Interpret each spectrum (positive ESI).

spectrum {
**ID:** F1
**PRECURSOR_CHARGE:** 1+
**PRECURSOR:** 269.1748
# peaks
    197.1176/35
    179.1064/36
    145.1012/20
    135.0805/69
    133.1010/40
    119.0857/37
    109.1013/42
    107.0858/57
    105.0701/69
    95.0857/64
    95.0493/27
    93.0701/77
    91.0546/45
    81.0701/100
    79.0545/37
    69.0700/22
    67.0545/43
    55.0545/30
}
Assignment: Ion formula C15H25O4+; adduct and structure open. Estimated probability 1.00. Observed at 5.6 min. CE 40.
Peaks:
- 55.0545 C4H7+
- 67.0545 C5H7+
- 69.0700 C5H9+
- 79.0545 C6H7+
- 81.0701 C6H9+
- 91.0546 C7H7+
- 93.0701 C7H9+
- 95.0493 C6H7O+
- 95.0857 C7H11+
- 105.0701 C8H9+
- 107.0858 C8H11+
- 109.1013 C8H13+
- 119.0857 C9H11+
- 133.1010 C10H13+
- 135.0805 C9H11O+
- 145.1012 C11H13+
- 179.1064 C11H15O2+ (C4H10O2 lost)
- 197.1176 C11H17O3+ (C4H8O lost)

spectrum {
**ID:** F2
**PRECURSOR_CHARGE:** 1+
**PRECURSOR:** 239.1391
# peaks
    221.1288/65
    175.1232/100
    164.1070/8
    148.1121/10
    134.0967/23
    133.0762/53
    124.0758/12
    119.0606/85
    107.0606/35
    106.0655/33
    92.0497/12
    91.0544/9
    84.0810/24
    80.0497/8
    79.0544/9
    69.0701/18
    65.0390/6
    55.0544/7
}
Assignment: Likely formula C12H18N2O3 ([M+H]+, ion C12H19N2O3+). Likely class: Carboxylic acids and derivatives. Estimated probability 0.72. Observed at 4.7 min. CE 40.
Peaks:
- 55.0544 C4H7+
- 65.0390 C5H5+
- 69.0701 C5H9+
- 79.0544 C6H7+
- 80.0497 C5H6N+
- 84.0810 C5H10N+
- 91.0544 C7H7+
- 92.0497 C6H6N+
- 106.0655 C7H8N+
- 107.0606 C6H7N2+
- 119.0606 C7H7N2+
- 124.0758 C7H10NO+
- 133.0762 C8H9N2+
- 134.0967 C9H12N+
- 148.1121 C10H14N+ (C2H5NO3 lost)
- 164.1070 C10H14NO+ (C2H5NO2 lost)
- 175.1232 C11H15N2+ (CH2O2 + H2O lost)
- 221.1288 C12H17N2O2+ (H2O lost)

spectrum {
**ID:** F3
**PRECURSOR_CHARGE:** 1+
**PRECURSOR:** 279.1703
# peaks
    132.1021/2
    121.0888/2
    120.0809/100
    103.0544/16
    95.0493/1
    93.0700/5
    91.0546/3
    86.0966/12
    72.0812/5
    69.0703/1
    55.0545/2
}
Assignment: [M+H]+, C15H22N2O3, CC(C)CC(NC(=O)C(N)Cc1ccccc1)C(=O)O, H-Phe-Leu-OH [level 2] The spectrum does not separate it from Phenylalanylisoleucine (CCC(C)C(NC(=O)C(N)Cc1ccccc1)C(=O)O). Compound class: Organic acids and derivatives / Carboxylic acids and derivatives. Observed at 5.1 min. CE 40.
Peaks:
- 86.0966 C5H12N+
- 93.0700 C7H9+
- 103.0544 C8H7+
- 120.0809 C8H10N+

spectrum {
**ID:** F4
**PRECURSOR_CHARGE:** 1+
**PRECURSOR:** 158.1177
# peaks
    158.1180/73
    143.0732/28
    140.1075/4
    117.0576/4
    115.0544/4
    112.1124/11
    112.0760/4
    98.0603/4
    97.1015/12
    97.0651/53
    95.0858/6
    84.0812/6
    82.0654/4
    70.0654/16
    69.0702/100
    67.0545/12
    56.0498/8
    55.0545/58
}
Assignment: Likely formula C8H15NO2 ([M+H]+, ion C8H16NO2+). Estimated probability 0.83. Observed at 4.8 min. CE 40.
Peaks:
- 55.0545 C4H7+
- 56.0498 C3H6N+
- 67.0545 C5H7+ (C3H9NO2 lost)
- 69.0702 C5H9+ (C3H7NO2 lost)
- 70.0654 C4H8N+ (C4H8O2 lost)
- 84.0812 C5H10N+ (C3H6O2 lost)
- 95.0858 C7H11+ (CH5NO2 lost)
- 97.0651 C6H9O+ (C2H7NO lost)
- 97.1015 C7H13+ (CH3NO2 lost)
- 98.0603 C5H8NO+ (C3H8O lost)
- 112.0760 C6H10NO+ (C2H6O lost)
- 112.1124 C7H14N+ (CH2O2 lost)
- 158.1180 C8H16NO2+ precursor

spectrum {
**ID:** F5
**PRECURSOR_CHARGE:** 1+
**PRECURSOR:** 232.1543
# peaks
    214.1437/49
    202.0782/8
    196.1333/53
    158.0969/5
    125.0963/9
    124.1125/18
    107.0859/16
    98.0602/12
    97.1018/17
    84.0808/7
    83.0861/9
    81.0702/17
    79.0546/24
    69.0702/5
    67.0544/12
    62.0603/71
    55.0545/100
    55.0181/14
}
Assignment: Ion formula C11H22NO4+; adduct and structure open. Estimated probability 1.00. Observed at 5.2 min. CE 40.
Peaks:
- 55.0181 C3H3O+
- 55.0545 C4H7+
- 62.0603 C2H8NO+
- 67.0544 C5H7+
- 69.0702 C5H9+
- 79.0546 C6H7+
- 81.0702 C6H9+
- 83.0861 C6H11+
- 84.0808 C5H10N+
- 97.1018 C7H13+
- 98.0602 C5H8NO+
- 107.0859 C8H11+
- 124.1125 C8H14N+
- 125.0963 C8H13O+
- 196.1333 C11H18NO2+ (2 H2O lost)
- 214.1437 C11H20NO3+ (H2O lost)

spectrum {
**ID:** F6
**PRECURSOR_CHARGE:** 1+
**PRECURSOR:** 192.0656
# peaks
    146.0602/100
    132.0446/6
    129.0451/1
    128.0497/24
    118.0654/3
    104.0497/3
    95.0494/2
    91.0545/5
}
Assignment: Putatively (2-oxo-2,3-dihydro-1H-indol-3-yl)acetic acid (C10H9NO3, [M+H]+): O=C(O)CC1C(O)=Nc2ccccc21 Could also be 2-oxo-1,2,3,4-tetrahydroquinoline-4-carboxylic acid (O=C1CC(C(=O)O)c2ccccc2N1). (Organoheterocyclic compounds / Indoles and derivatives). Observed at 4.9 min. CE 40.
Peaks:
- 91.0545 C7H7+
- 95.0494 C6H7O+ (C4H3NO2 lost)
- 104.0497 C7H6N+ (C3H4O3 lost)
- 118.0654 C8H8N+ (C2H2O3 lost)
- 128.0497 C9H6N+ (CH2O2 + H2O lost)
- 132.0446 C8H6NO+ (C2H4O2 lost)
- 146.0602 C9H8NO+ (CH2O2 lost)

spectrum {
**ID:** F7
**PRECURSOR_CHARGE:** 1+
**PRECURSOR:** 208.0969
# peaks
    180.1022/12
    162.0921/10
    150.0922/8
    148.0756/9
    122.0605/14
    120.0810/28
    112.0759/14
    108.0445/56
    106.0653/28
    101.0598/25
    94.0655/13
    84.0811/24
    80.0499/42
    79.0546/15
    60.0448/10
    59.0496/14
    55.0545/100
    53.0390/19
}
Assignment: Ion formula C11H14NO3+; adduct and structure open. Estimated probability 0.99. Observed at 5.2 min. CE 40.
Peaks:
- 53.0390 C4H5+
- 55.0545 C4H7+
- 59.0496 C3H7O+
- 60.0448 C2H6NO+
- 79.0546 C6H7+
- 80.0499 C5H6N+
- 84.0811 C5H10N+
- 94.0655 C6H8N+
- 101.0598 C5H9O2+
- 106.0653 C7H8N+
- 108.0445 C6H6NO+
- 112.0759 C6H10NO+ (C5H4O2 lost)
- 120.0810 C8H10N+ (C3H4O3 lost)
- 122.0605 C7H8NO+ (C4H6O2 lost)
- 148.0756 C9H10NO+ (C2H4O2 lost)
- 150.0922 C9H12NO+ (C2H2O2 lost)
- 162.0921 C10H12NO+ (CH2O2 lost)
- 180.1022 C10H14NO2+ (CO lost)
Ranked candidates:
- 6% 5-[2-formyl-5-(hydroxymethyl)pyrrol-1-yl]pentanoic acid, O=Cc1ccc(CO)n1CCCCC(=O)O as [M+H-H2O]+ (in silico)
- 6% CC(C)C1C(=O)OCc2ccc(C=O)n21 as [M+H]+
- 3% CC(CC(=O)O)Cn1c(C=O)ccc1CO as [M+H-H2O]+ (in silico)
- 85% not listed

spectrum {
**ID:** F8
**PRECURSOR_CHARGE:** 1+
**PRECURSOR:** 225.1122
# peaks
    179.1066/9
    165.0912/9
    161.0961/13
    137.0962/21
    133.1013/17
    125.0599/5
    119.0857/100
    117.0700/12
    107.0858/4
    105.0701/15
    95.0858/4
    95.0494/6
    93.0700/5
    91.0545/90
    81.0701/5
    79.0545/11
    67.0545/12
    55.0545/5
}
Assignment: Ion formula C12H17O4+; adduct and structure open. Estimated probability 1.00. Observed at 5.5 min. CE 40.
Peaks:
- 55.0545 C4H7+
- 67.0545 C5H7+
- 79.0545 C6H7+
- 81.0701 C6H9+
- 91.0545 C7H7+
- 93.0700 C7H9+
- 95.0494 C6H7O+
- 95.0858 C7H11+
- 105.0701 C8H9+
- 117.0700 C9H9+
- 119.0857 C9H11+
- 125.0599 C7H9O2+
- 133.1013 C10H13+ (C2H4O4 lost)
- 137.0962 C9H13O+ (C3H4O3 lost)
- 161.0961 C11H13O+ (CH2O2 + H2O lost)
- 165.0912 C10H13O2+ (C2H4O2 lost)
- 179.1066 C11H15O2+ (CH2O2 lost)

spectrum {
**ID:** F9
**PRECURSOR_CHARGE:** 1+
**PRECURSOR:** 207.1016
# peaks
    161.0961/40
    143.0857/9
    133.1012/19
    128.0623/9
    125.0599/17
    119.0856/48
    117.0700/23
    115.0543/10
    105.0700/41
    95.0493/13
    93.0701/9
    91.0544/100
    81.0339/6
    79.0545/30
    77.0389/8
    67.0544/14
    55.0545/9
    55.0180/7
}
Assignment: Ion formula C12H15O3+; adduct and structure open. Estimated probability 1.00. Observed at 5.5 min. CE 40.
Peaks:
- 55.0180 C3H3O+
- 55.0545 C4H7+
- 67.0544 C5H7+
- 77.0389 C6H5+
- 79.0545 C6H7+
- 81.0339 C5H5O+
- 91.0544 C7H7+
- 93.0701 C7H9+
- 95.0493 C6H7O+
- 105.0700 C8H9+
- 115.0543 C9H7+ (C3H8O3 lost)
- 117.0700 C9H9+ (C3H6O3 lost)
- 119.0856 C9H11+ (C3H4O3 lost)
- 125.0599 C7H9O2+ (C5H6O lost)
- 133.1012 C10H13+ (C2H2O3 lost)
- 143.0857 C11H11+ (CH2O2 + H2O lost)
- 161.0961 C11H13O+ (CH2O2 lost)

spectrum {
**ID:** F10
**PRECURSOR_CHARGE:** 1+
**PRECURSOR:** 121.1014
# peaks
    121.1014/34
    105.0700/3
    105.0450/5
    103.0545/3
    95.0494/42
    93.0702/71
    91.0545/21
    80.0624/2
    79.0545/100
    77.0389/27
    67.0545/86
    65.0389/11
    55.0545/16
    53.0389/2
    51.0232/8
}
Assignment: Ion formula C9H13+; adduct and structure open. Estimated probability 1.00. Observed at 5.3 min. CE 40.
Peaks:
- 51.0232 C4H3+ (C5H10 lost)
- 55.0545 C4H7+ (C5H6 lost)
- 65.0389 C5H5+ (C4H8 lost)
- 67.0545 C5H7+ (C4H6 lost)
- 77.0389 C6H5+ (C3H8 lost)
- 79.0545 C6H7+ (C3H6 lost)
- 91.0545 C7H7+ (C2H6 lost)
- 93.0702 C7H9+ (C2H4 lost)
- 121.1014 C9H13+ precursor

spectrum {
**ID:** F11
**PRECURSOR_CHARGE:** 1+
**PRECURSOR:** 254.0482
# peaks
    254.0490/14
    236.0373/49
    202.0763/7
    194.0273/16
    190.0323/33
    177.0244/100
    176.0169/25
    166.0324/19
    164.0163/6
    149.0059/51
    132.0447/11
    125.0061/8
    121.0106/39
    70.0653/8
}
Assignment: Formula only (level 4): C11H11NO4S, [M+H]+. Observed at 5.0 min. CE 40.
Peaks:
- 70.0653 C4H8N+
- 121.0106 C7H5S+
- 125.0061 C6H5OS+
- 132.0447 C8H6NO+
- 149.0059 C8H5OS+
- 164.0163 C8H6NOS+ (C3H6O3 lost)
- 166.0324 C8H8NOS+ (C3H4O3 lost)
- 176.0169 C9H6NOS+ (C2H6O3 lost)
- 177.0244 C9H7NOS+•
- 190.0323 C10H8NOS+ (CH2O2 + H2O lost)
- 194.0273 C9H8NO2S+ (C2H4O2 lost)
- 236.0373 C11H10NO3S+ (H2O lost)
- 254.0490 C11H12NO4S+ precursor

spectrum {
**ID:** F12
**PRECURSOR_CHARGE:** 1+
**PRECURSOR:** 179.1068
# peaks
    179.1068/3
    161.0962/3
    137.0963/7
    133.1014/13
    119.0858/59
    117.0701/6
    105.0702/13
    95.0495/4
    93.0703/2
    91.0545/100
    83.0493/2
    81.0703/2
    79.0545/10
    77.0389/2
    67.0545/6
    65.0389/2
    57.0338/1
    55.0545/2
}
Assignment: Ion formula C11H15O2+; adduct and structure open. Estimated probability 1.00. Observed at 5.5 min. CE 40.
Peaks:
- 67.0545 C5H7+
- 79.0545 C6H7+
- 91.0545 C7H7+ (C4H8O2 lost)
- 95.0495 C6H7O+ (C5H8O lost)
- 105.0702 C8H9+ (C3H6O2 lost)
- 117.0701 C9H9+ (C2H6O2 lost)
- 119.0858 C9H11+ (C2H4O2 lost)
- 133.1014 C10H13+ (CH2O2 lost)
- 137.0963 C9H13O+ (C2H2O lost)
- 179.1068 C11H15O2+ precursor

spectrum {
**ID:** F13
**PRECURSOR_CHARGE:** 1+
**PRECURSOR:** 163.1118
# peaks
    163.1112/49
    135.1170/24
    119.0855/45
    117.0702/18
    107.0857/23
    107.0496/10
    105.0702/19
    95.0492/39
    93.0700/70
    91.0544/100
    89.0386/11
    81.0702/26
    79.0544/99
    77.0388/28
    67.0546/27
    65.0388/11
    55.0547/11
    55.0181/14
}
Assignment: Ion formula C11H15O+; adduct and structure open. Estimated probability 1.00. Observed at 5.3 min. CE 40.
Peaks:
- 55.0181 C3H3O+
- 55.0547 C4H7+
- 65.0388 C5H5+ (C6H10O lost)
- 67.0546 C5H7+ (C6H8O lost)
- 77.0388 C6H5+ (C5H10O lost)
- 79.0544 C6H7+ (C5H8O lost)
- 81.0702 C6H9+ (C5H6O lost)
- 89.0386 C7H5+ (C4H10O lost)
- 91.0544 C7H7+ (C4H8O lost)
- 93.0700 C7H9+ (C4H6O lost)
- 95.0492 C6H7O+ (C5H8 lost)
- 105.0702 C8H9+ (C3H6O lost)
- 107.0496 C7H7O+ (C4H8 lost)
- 107.0857 C8H11+ (C3H4O lost)
- 117.0702 C9H9+ (C2H6O lost)
- 119.0855 C9H11+ (C2H4O lost)
- 135.1170 C10H15+ (CO lost)
- 163.1112 C11H15O+ precursor

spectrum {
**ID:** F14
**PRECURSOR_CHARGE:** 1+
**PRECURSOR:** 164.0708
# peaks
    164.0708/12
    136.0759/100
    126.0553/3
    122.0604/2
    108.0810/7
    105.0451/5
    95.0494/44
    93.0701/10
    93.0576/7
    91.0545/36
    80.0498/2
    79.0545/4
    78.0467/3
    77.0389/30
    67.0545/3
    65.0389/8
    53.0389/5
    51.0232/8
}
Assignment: Ion formula C9H10NO2+; adduct and structure open. Estimated probability 1.00. Observed at 5.8 min. CE 40.
Peaks:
- 51.0232 C4H3+
- 53.0389 C4H5+
- 65.0389 C5H5+ (C4H5NO2 lost)
- 77.0389 C6H5+ (C3H5NO2 lost)
- 79.0545 C6H7+ (C3H3NO2 lost)
- 91.0545 C7H7+ (C2H3NO2 lost)
- 93.0701 C7H9+ (C2HNO2 lost)
- 95.0494 C6H7O+ (C3H3NO lost)
- 108.0810 C7H10N+ (C2O2 lost)
- 136.0759 C8H10NO+ (CO lost)
- 164.0708 C9H10NO2+ precursor

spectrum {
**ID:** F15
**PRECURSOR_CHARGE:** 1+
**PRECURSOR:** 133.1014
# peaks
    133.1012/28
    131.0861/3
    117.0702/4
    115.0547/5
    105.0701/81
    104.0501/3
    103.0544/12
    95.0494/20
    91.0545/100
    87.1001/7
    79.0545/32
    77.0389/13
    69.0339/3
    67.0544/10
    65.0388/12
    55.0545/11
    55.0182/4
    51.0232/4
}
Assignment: Ion formula C10H13+; adduct and structure open. Likely class: Benzene and substituted derivatives. Estimated probability 1.00. Co-elutes with F9, which gives this ion as a fragment: possibly formed in the source. Observed at 5.5 min. CE 40.
Peaks:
- 51.0232 C4H3+ (C6H10 lost)
- 55.0545 C4H7+ (C6H6 lost)
- 65.0388 C5H5+ (C5H8 lost)
- 67.0544 C5H7+ (C5H6 lost)
- 77.0389 C6H5+ (C4H8 lost)
- 79.0545 C6H7+ (C4H6 lost)
- 91.0545 C7H7+ (C3H6 lost)
- 103.0544 C8H7+ (C2H6 lost)
- 105.0701 C8H9+ (C2H4 lost)
- 133.1012 C10H13+ precursor

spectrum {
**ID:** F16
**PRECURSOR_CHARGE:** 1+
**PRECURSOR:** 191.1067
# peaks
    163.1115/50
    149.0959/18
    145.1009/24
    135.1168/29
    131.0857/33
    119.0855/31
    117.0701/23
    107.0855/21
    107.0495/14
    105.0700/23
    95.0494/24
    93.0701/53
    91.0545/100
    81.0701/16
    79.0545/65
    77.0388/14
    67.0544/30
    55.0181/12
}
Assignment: Ion formula C12H15O2+; adduct and structure open. Estimated probability 1.00. Observed at 5.3 min. CE 40.
Peaks:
- 55.0181 C3H3O+
- 67.0544 C5H7+
- 77.0388 C6H5+
- 79.0545 C6H7+
- 81.0701 C6H9+
- 91.0545 C7H7+
- 93.0701 C7H9+ (C5H6O2 lost)
- 95.0494 C6H7O+ (C6H8O lost)
- 105.0700 C8H9+ (C4H6O2 lost)
- 107.0495 C7H7O+ (C5H8O lost)
- 107.0855 C8H11+ (C4H4O2 lost)
- 117.0701 C9H9+ (C3H6O2 lost)
- 119.0855 C9H11+ (C3H4O2 lost)
- 131.0857 C10H11+ (C2H4O2 lost)
- 135.1168 C10H15+ (C2O2 lost)
- 145.1009 C11H13+ (CH2O2 lost)
- 149.0959 C10H13O+ (C2H2O lost)
- 163.1115 C11H15O+ (CO lost)

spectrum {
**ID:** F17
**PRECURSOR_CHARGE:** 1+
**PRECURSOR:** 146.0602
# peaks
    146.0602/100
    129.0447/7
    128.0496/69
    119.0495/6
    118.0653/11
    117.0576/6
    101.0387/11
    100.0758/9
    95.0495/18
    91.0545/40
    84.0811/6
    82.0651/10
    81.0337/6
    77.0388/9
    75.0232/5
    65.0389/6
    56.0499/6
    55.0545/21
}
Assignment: Ion formula C9H8NO+; adduct and structure open. May be an in-source fragment. Estimated probability 1.00. Observed at 5.1 min. CE 40.
Peaks:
- 65.0389 C5H5+ (C4H3NO lost)
- 77.0388 C6H5+ (C3H3NO lost)
- 81.0337 C5H5O+ (C4H3N lost)
- 91.0545 C7H7+ (C2HNO lost)
- 101.0387 C8H5+ (CH3NO lost)
- 118.0653 C8H8N+ (CO lost)
- 119.0495 C8H7O+ (HCN lost)
- 128.0496 C9H6N+ (H2O lost)
- 146.0602 C9H8NO+ precursor

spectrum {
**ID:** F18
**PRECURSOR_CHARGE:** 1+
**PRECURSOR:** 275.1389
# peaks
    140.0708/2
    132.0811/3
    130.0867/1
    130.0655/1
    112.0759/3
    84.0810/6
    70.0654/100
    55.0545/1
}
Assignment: Likely formula C15H18N2O3 ([M+H]+, ion C15H19N2O3+). Estimated probability 0.97. Observed at 4.8 min. CE 40.
Peaks:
- 70.0654 C4H8N+
- 84.0810 C5H10N+

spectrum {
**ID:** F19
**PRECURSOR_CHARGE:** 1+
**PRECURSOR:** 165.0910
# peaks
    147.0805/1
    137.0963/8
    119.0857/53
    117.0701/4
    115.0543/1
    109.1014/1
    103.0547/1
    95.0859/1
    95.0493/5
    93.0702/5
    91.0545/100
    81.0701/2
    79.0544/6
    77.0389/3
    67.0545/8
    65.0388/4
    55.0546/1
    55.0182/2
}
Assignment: Ion formula C10H13O2+; adduct and structure open. Estimated probability 1.00. Observed at 5.5 min. CE 40.
Peaks:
- 65.0388 C5H5+
- 67.0545 C5H7+ (C5H6O2 lost)
- 79.0544 C6H7+ (C4H6O2 lost)
- 91.0545 C7H7+ (C3H6O2 lost)
- 93.0702 C7H9+ (C3H4O2 lost)
- 95.0493 C6H7O+ (C4H6O lost)
- 119.0857 C9H11+ (CH2O2 lost)
- 137.0963 C9H13O+ (CO lost)

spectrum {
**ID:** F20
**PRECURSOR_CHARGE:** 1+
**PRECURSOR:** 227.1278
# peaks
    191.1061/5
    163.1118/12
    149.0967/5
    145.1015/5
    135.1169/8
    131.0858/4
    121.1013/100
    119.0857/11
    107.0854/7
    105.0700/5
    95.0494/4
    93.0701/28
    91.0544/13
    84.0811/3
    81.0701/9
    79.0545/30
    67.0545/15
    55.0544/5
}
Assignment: Ion formula C12H19O4+; adduct and structure open. Estimated probability 1.00. Observed at 5.3 min. CE 40.
Peaks:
- 55.0544 C4H7+
- 67.0545 C5H7+
- 79.0545 C6H7+
- 81.0701 C6H9+
- 91.0544 C7H7+
- 93.0701 C7H9+
- 105.0700 C8H9+
- 107.0854 C8H11+
- 119.0857 C9H11+
- 121.1013 C9H13+
- 131.0858 C10H11+ (C2H8O4 lost)
- 135.1169 C10H15+ (C2H4O4 lost)
- 145.1015 C11H13+ (CH6O4 lost)
- 149.0967 C10H13O+ (C2H6O3 lost)
- 163.1118 C11H15O+ (CH2O2 + H2O lost)

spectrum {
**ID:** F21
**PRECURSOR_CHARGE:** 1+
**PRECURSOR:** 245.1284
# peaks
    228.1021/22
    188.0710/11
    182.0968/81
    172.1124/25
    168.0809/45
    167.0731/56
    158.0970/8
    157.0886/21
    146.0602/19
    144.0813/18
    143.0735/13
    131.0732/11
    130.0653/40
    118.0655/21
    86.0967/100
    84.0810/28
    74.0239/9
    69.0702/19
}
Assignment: Level 4: C14H17N2O2+. Observed at 4.9 min. CE 40.
Peaks:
- 69.0702 C5H9+
- 74.0239 C2H4NO2+
- 84.0810 C5H10N+
- 86.0967 C5H12N+
- 118.0655 C8H8N+
- 130.0653 C9H8N+
- 131.0732 C9H9N+•
- 143.0735 C10H9N+•
- 144.0813 C10H10N+
- 146.0602 C9H8NO+ (C5H9NO lost)
- 157.0886 C11H11N+•
- 158.0970 C11H12N+ (C3H5NO2 lost)
- 167.0731 C12H9N+•
- 168.0809 C12H10N+ (C2H7NO2 lost)
- 172.1124 C12H14N+ (C2H3NO2 lost)
- 182.0968 C13H12N+ (CH5NO2 lost)
- 188.0710 C11H10NO2+ (C3H7N lost)
- 228.1021 C14H14NO2+ (NH3 lost)

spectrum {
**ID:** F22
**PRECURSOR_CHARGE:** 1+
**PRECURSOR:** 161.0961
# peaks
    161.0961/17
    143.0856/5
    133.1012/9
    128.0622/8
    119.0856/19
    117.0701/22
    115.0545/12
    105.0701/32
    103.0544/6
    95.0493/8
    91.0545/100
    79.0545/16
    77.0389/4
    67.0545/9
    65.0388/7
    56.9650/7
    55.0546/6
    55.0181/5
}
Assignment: Ion formula C11H13O+; adduct and structure open. Estimated probability 1.00. Observed at 5.5 min. CE 40.
Peaks:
- 55.0181 C3H3O+
- 55.0546 C4H7+
- 65.0388 C5H5+ (C6H8O lost)
- 67.0545 C5H7+ (C6H6O lost)
- 79.0545 C6H7+ (C5H6O lost)
- 91.0545 C7H7+ (C4H6O lost)
- 95.0493 C6H7O+ (C5H6 lost)
- 103.0544 C8H7+ (C3H6O lost)
- 105.0701 C8H9+ (C3H4O lost)
- 115.0545 C9H7+ (C2H6O lost)
- 117.0701 C9H9+ (C2H4O lost)
- 119.0856 C9H11+ (C2H2O lost)
- 133.1012 C10H13+ (CO lost)
- 143.0856 C11H11+ (H2O lost)
- 161.0961 C11H13O+ precursor

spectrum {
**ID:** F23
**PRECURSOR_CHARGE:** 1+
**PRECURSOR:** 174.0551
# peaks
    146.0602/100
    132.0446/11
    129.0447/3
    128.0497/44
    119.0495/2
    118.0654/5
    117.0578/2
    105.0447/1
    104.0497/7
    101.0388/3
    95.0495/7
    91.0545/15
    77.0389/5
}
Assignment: Ion formula C10H8NO2+; adduct and structure open. Likely class: Indoles and derivatives. Estimated probability 1.00. Observed at 4.9 min. CE 40.
Peaks:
- 77.0389 C6H5+ (C4H3NO2 lost)
- 91.0545 C7H7+ (C3HNO2 lost)
- 104.0497 C7H6N+ (C3H2O2 lost)
- 118.0654 C8H8N+ (C2O2 lost)
- 128.0497 C9H6N+ (CH2O2 lost)
- 132.0446 C8H6NO+ (C2H2O lost)
- 146.0602 C9H8NO+ (CO lost)
Ranked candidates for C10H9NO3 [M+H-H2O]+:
- 30% (2-oxo-2,3-dihydro-1H-indol-3-yl)acetic acid, O=C(O)CC1C(O)=Nc2ccccc21
- 70% not listed

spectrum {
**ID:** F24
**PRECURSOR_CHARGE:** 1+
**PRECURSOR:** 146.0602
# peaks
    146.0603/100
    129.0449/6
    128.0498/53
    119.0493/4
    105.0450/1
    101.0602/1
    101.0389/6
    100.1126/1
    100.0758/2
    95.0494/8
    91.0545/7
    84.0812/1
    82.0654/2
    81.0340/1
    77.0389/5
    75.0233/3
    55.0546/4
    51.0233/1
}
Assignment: Ion formula C9H8NO+; adduct and structure open. Likely class: Isoquinolines and derivatives. Estimated probability 1.00. Observed at 5.6 min. CE 40.
Peaks:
- 77.0389 C6H5+ (C3H3NO lost)
- 91.0545 C7H7+ (C2HNO lost)
- 101.0389 C8H5+ (CH3NO lost)
- 119.0493 C8H7O+ (HCN lost)
- 128.0498 C9H6N+ (H2O lost)
- 146.0603 C9H8NO+ precursor

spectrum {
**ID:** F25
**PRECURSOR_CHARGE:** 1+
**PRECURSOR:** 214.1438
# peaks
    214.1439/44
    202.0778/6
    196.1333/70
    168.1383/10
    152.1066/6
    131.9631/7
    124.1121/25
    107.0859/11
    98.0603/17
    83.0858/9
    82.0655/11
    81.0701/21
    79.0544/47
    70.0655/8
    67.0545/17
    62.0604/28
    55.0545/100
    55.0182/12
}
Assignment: Ion formula C11H20NO3+; adduct and structure open. Estimated probability 0.99. Observed at 5.2 min. CE 40.
Peaks:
- 55.0182 C3H3O+
- 55.0545 C4H7+
- 62.0604 C2H8NO+
- 67.0545 C5H7+
- 70.0655 C4H8N+
- 79.0544 C6H7+
- 81.0701 C6H9+
- 82.0655 C5H8N+
- 83.0858 C6H11+
- 98.0603 C5H8NO+
- 107.0859 C8H11+
- 124.1121 C8H14N+ (C3H6O3 lost)
- 152.1066 C9H14NO+ (C2H6O2 lost)
- 168.1383 C10H18NO+ (CH2O2 lost)
- 196.1333 C11H18NO2+ (H2O lost)
- 214.1439 C11H20NO3+ precursor

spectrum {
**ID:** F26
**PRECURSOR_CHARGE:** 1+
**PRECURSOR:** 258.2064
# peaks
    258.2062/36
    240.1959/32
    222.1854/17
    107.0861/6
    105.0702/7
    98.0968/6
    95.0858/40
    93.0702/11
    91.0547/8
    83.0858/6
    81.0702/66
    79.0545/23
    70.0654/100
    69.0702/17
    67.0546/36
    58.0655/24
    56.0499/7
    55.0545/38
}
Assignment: Likely formula C14H27NO3 ([M+H]+, ion C14H28NO3+). Estimated probability 0.94. Observed at 5.2 min. CE 40.
Peaks:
- 55.0545 C4H7+
- 56.0499 C3H6N+
- 58.0655 C3H8N+
- 67.0546 C5H7+
- 69.0702 C5H9+
- 70.0654 C4H8N+
- 79.0545 C6H7+
- 81.0702 C6H9+
- 83.0858 C6H11+
- 91.0547 C7H7+
- 93.0702 C7H9+
- 95.0858 C7H11+
- 98.0968 C6H12N+
- 105.0702 C8H9+
- 107.0861 C8H11+
- 222.1854 C14H24NO+ (2 H2O lost)
- 240.1959 C14H26NO2+ (H2O lost)
- 258.2062 C14H28NO3+ precursor
Ranked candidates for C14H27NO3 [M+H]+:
- 46% CC1NC(CCCCCCCC(=O)O)CCC1O
- 54% not listed

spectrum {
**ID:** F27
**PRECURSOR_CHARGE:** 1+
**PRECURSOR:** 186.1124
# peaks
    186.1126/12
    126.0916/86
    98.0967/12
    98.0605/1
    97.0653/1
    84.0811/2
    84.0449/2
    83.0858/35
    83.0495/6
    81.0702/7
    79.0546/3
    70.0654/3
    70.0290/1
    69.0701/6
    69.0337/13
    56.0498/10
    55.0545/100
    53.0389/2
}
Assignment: Level 3: related to the [M+H]+ ion of Levetiracetam acid, CCC(C(=O)O)N1CCCC1=O, with +CH2 (+14.0157 Da). That gives C9H15NO3 ([M+H]+). The link is tentative. Observed at 5.7 min. CE 40.
Peaks:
- 55.0545 C4H7+
- 56.0498 C3H6N+
- 69.0337 C4H5O+
- 69.0701 C5H9+
- 70.0654 C4H8N+
- 83.0495 C5H7O+
- 83.0858 C6H11+
- 84.0811 C5H10N+
- 98.0605 C5H8NO+ (C4H8O2 lost)
- 98.0967 C6H12N+ (C3H4O3 lost)
- 126.0916 C7H12NO+ (C2H4O2 lost)
- 186.1126 C9H16NO3+ precursor

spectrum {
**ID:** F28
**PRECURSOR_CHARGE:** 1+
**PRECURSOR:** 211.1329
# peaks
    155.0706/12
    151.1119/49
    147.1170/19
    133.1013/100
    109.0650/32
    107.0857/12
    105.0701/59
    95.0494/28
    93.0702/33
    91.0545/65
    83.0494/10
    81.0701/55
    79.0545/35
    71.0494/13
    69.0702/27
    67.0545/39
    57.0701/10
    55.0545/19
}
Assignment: Likely formula C12H18O3 ([M+H]+, ion C12H19O3+). Estimated probability 0.77. Observed at 5.6 min. CE 40.
Peaks:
- 55.0545 C4H7+
- 57.0701 C4H9+
- 67.0545 C5H7+
- 69.0702 C5H9+
- 71.0494 C4H7O+
- 79.0545 C6H7+
- 81.0701 C6H9+
- 83.0494 C5H7O+
- 91.0545 C7H7+
- 93.0702 C7H9+
- 95.0494 C6H7O+
- 105.0701 C8H9+
- 107.0857 C8H11+
- 109.0650 C7H9O+
- 133.1013 C10H13+ (C2H6O3 lost)
- 147.1170 C11H15+ (CH2O2 + H2O lost)
- 151.1119 C10H15O+ (C2H4O2 lost)
- 155.0706 C8H11O3+ (C4H8 lost)
Ranked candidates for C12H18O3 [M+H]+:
- 37% Jasmonic acid, CCC=CCC1C(=O)CCC1CC(=O)O
- 6% CCCCC=CC1CC2OC(=O)CC2O1
- 57% not listed

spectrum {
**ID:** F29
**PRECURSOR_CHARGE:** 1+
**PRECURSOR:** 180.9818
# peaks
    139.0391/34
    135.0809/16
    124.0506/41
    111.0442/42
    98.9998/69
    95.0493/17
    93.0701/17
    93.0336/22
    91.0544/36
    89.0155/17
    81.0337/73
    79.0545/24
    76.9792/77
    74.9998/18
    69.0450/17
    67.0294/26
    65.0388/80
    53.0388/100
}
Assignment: Ion formula probably C6H7Cl2O2+. Estimated probability 0.54. Observed at 4.9 min. CE 40.
Peaks:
- 53.0388 C4H5+
- 65.0388 C5H5+
- 74.9998 C3H4Cl+
- 76.9792 C2H2ClO+
- 79.0545 C6H7+
- 81.0337 C5H5O+ (CH2Cl2O lost)
- 89.0155 C4H6Cl+ (C2HClO2 lost)
- 93.0336 C6H5O+ (H2Cl2O lost)
- 95.0493 C6H7O+ (Cl2O lost)
- 98.9998 C5H4Cl+ (CH3ClO2 lost)
- 111.0442 C6H7O2+ (Cl2 lost)

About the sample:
Species: Homo sapiens
Mass spectrometer: Thermo Fusion Tribrid Orbitrap
Material: feces
Extract: 80% methanol with 0.1% formic acid
This injection: chromatography: Reversed phase; BEH C18 column (2.1 × 100 mm, 1.7 µm particle size; ); treatment: defined diet
Dataset: Global profiling for human feces
Accession: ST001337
